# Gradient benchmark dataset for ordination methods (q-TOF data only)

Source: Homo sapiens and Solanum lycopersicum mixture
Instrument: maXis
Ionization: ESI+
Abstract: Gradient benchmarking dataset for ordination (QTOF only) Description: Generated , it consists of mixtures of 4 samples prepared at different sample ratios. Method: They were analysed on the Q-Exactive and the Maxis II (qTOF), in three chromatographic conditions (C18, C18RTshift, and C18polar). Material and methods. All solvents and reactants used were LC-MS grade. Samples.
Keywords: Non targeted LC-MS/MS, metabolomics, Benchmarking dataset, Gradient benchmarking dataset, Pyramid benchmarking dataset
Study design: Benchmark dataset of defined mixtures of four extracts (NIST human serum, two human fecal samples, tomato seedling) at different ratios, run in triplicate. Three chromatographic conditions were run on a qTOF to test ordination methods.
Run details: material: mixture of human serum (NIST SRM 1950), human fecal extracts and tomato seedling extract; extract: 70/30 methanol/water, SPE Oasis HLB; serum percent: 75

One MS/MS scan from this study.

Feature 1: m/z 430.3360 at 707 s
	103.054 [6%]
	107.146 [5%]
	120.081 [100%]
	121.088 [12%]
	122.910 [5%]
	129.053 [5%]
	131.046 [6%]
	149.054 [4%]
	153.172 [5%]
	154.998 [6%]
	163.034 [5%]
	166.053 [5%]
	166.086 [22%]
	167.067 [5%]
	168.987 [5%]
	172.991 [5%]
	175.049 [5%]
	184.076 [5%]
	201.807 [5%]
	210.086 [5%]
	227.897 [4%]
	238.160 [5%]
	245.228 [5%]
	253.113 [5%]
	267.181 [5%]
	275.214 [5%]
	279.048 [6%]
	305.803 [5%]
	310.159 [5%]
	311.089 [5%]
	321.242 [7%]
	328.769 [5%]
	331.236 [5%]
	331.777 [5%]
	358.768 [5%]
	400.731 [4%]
Ion formula C27H44NO3+; adduct and structure open.
Peak assignments: 321.242 C20H33O3+; 245.228 C18H29+; 184.076 C12H10NO+; 166.086 C9H12NO2+; 120.081 C8H10N+; 103.054 C8H7+
